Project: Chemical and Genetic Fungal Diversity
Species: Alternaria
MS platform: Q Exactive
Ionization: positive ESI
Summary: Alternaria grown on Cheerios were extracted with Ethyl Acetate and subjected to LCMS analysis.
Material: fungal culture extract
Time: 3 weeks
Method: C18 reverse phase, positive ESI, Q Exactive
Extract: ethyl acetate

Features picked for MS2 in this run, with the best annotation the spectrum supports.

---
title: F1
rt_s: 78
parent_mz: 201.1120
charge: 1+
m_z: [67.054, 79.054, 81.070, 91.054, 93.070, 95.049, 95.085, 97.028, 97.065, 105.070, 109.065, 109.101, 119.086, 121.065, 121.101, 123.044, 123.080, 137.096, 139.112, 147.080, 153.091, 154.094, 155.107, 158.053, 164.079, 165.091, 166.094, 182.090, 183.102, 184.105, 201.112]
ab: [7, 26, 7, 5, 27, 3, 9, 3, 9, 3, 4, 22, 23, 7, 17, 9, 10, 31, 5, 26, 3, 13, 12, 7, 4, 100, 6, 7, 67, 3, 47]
label: ["C5H7+ (C5H10O4 lost)", "C6H7+ (C4H10O4 lost)", "C6H9+ (C4H8O4 lost)", "C7H7+ (C3H10O4 lost)", "C7H9+ (C3H8O4 lost)", null, "C7H11+ (C3H6O4 lost)", null, "C6H9O+ (C4H8O3 lost)", null, null, "C8H13+ (C2H4O4 lost)", "C9H11+ (CH6O4 lost)", "C8H9O+ (C2H8O3 lost)", null, "C7H7O2+ (C3H10O2 lost)", "C8H11O+ (C2H6O3 lost)", "C9H13O+ (CH2O2 + H2O lost)", "C9H15O+ (CH2O3 lost)", "C10H11O+ (3 H2O lost)", null, null, "C9H15O2+ (CH2O2 lost)", null, null, "C10H13O2+ (2 H2O lost)", null, null, "C10H15O3+ (H2O lost)", null, "C10H17O4+ precursor"]
Call: C10H17O4+; most likely C10H16O4 as [M+H]+. No structure assigned.

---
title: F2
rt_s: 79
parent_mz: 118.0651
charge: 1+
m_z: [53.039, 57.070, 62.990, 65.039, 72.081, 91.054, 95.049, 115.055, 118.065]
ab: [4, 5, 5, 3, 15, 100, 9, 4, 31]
label: ["C4H5+ (C4H3N lost)", null, null, null, null, "C7H7+ (HCN lost)", null, null, "C8H8N+ precursor"]
Call: The ion is C8H8N+.

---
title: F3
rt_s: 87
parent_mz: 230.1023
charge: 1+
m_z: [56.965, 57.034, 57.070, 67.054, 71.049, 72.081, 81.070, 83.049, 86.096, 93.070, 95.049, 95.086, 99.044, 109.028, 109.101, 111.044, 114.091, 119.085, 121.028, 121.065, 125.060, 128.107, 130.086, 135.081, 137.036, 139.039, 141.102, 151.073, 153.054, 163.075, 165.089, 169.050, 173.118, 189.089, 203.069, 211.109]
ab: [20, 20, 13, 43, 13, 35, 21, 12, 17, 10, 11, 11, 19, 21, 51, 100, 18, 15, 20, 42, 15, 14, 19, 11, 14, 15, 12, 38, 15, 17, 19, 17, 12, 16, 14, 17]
label: [null, "C3H5O+ (C7H11NO4 lost)", "C4H9+ (C6H7NO5 lost)", "C5H7+ (C5H9NO5 lost)", "C4H7O+ (C6H9NO4 lost)", null, "C6H9+ (C4H7NO5 lost)", "C5H7O+ (C5H9NO4 lost)", null, "C7H9+ (C3H7NO5 lost)", "C6H7O+ (C4H9NO4 lost)", "C7H11+ (C3H5NO5 lost)", "C5H7O2+ (C5H9NO3 lost)", "C6H5O2+ (C4H11NO3 lost)", "C8H13+ (C2H3NO5 lost)", "C6H7O2+ (C4H9NO3 lost)", null, "C9H11+ (CH5NO5 lost)", "C7H5O2+ (C3H11NO3 lost)", "C8H9O+ (C2H7NO4 lost)", "C7H9O2+ (C3H7NO3 lost)", null, null, "C9H11O+ (CH5NO4 lost)", null, "C7H7O3+ (C3H9NO2 lost)", null, null, "C8H9O3+ (C2H7NO2 lost)", null, null, "C8H9O4+ (C2H7NO lost)", null, null, null, null]
Call: The ion is C10H16NO5+.

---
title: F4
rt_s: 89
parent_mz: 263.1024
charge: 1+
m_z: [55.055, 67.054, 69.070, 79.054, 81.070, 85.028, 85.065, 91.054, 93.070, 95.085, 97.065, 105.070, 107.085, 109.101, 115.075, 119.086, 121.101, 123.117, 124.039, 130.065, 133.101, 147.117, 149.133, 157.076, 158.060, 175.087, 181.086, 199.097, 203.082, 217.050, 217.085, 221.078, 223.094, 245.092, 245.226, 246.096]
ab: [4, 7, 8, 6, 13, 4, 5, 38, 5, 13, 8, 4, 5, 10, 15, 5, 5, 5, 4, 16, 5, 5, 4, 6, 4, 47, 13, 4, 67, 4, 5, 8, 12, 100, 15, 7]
label: [null, "C5H7+ (C8H8N2O4 lost)", "C5H9+ (C8H6N2O4 lost)", "C6H7+ (C7H8N2O4 lost)", "C6H9+ (C7H6N2O4 lost)", "C4H5O2+ (C9H10N2O2 lost)", "C5H9O+ (C8H6N2O3 lost)", "C7H7+ (C6H8N2O4 lost)", "C7H9+ (C6H6N2O4 lost)", "C7H11+ (C6H4N2O4 lost)", "C6H9O+ (C7H6N2O3 lost)", null, "C8H11+ (C5H4N2O4 lost)", null, "C6H11O2+ (C7H4N2O2 lost)", "C9H11+ (C4H4N2O4 lost)", null, null, null, "C9H8N+ (C4H7NO4 lost)", "C10H13+ (C3H2N2O4 lost)", "C11H15+ (C2N2O4 lost)", null, "C10H9N2+ (C3H6O4 lost)", "C10H8NO+ (C3H7NO3 lost)", "C10H11N2O+ (C3H4O3 lost)", "C10H13O3+ (C3H2N2O lost)", null, "C11H11N2O2+ (C2H4O2 lost)", null, null, null, null, "C13H13N2O3+ (H2O lost)", null, null]
Call: C13H15N2O4+; most likely C13H14N2O4 as [M+H]+. No structure assigned. Class: Carboxylic acids and derivatives.
Candidates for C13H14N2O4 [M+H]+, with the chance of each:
  O=C(O)CC1NC(=O)C(Cc2ccccc2)NC1=O: 0.46
  none of these: 0.54

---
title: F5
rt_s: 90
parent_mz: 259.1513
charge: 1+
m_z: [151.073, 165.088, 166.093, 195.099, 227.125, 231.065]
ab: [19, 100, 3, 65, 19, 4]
label: [null, "C6H9N6+ (C3H10O3 lost)", null, "C7H11N6O+ (C2H8O2 lost)", "C8H15N6O2+ (CH4O lost)", null]
Call: C9H19N6O3+; most likely C9H18N6O3 as [M+H]+. No structure assigned. Class: Triazines.
Candidates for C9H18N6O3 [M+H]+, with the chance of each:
  COCNc1nc(NCOC)nc(NCOC)n1: 0.45
  COCNc1nc(N)nc(N(COC)COC)n1: 0.24
  none of these: 0.31

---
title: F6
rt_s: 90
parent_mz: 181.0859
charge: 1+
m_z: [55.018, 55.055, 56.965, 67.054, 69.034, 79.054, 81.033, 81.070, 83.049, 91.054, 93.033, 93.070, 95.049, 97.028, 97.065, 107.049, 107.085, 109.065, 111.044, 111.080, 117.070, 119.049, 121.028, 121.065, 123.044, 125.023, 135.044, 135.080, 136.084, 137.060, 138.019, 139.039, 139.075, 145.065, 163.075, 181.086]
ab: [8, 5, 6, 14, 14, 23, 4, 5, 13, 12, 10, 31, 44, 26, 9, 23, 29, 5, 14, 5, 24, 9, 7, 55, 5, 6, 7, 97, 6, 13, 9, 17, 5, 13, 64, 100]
label: ["C3H3O+ (C7H10O2 lost)", "C4H7+ (C6H6O3 lost)", null, "C5H7+ (C5H6O3 lost)", "C4H5O+ (C6H8O2 lost)", "C6H7+ (C4H6O3 lost)", "C5H5O+ (C5H8O2 lost)", "C6H9+ (C4H4O3 lost)", "C5H7O+ (C5H6O2 lost)", "C7H7+ (C3H6O3 lost)", "C6H5O+ (C4H8O2 lost)", "C7H9+ (C3H4O3 lost)", "C6H7O+ (C4H6O2 lost)", "C5H5O2+ (C5H8O lost)", "C6H9O+ (C4H4O2 lost)", "C7H7O+ (C3H6O2 lost)", "C8H11+ (C2H2O3 lost)", "C7H9O+ (C3H4O2 lost)", "C6H7O2+ (C4H6O lost)", "C7H11O+ (C3H2O2 lost)", "C9H9+ (CH2O2 + H2O lost)", "C8H7O+ (C2H6O2 lost)", "C7H5O2+ (C3H8O lost)", "C8H9O+ (C2H4O2 lost)", "C7H7O2+ (C3H6O lost)", "C6H5O3+ (C4H8 lost)", "C8H7O2+ (C2H6O lost)", "C9H11O+ (CH2O2 lost)", null, "C8H9O2+ (C2H4O lost)", null, "C7H7O3+ (C3H6 lost)", "C8H11O2+ (C2H2O lost)", "C10H9O+ (2 H2O lost)", "C10H11O2+ (H2O lost)", "C10H13O3+ precursor"]
Call: The ion is C10H13O3+.

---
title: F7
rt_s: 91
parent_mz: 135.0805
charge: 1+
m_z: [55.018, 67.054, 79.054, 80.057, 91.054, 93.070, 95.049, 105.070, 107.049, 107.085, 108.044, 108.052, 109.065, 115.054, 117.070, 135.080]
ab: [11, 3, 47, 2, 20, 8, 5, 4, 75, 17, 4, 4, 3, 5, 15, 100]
label: ["C3H3O+ (C6H8 lost)", "C5H7+ (C4H4O lost)", "C6H7+ (C3H4O lost)", null, "C7H7+ (C2H4O lost)", "C7H9+ (C2H2O lost)", "C6H7O+ (C3H4 lost)", "C8H9+ (CH2O lost)", "C7H7O+ (C2H4 lost)", "C8H11+ (CO lost)", null, null, null, null, "C9H9+ (H2O lost)", "C9H11O+ precursor"]
Call: The ion is C9H11O+.

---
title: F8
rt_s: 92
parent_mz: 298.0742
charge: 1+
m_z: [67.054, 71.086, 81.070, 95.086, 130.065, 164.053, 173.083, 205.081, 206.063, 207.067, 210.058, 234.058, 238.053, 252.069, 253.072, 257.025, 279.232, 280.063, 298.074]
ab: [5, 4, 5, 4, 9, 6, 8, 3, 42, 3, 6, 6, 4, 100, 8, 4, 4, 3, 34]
label: ["C5H7+", "C5H11+", "C6H9+", "C7H11+", "C9H8N+ (C4H8O5S lost)", "C9H10NS+ (C4H6O5 lost)", null, null, "C11H12NOS+ (C2H4O4 lost)", null, "C10H12NO2S+ (C3H4O3 lost)", "C12H12NO2S+ (CH2O2 + H2O lost)", "C11H12NO3S+ (C2H4O2 lost)", "C12H14NO3S+ (CH2O2 lost)", null, null, null, null, "C13H16NO5S+ precursor"]
Call: C13H16NO5S+; most likely C13H15NO5S as [M+H]+. No structure assigned.
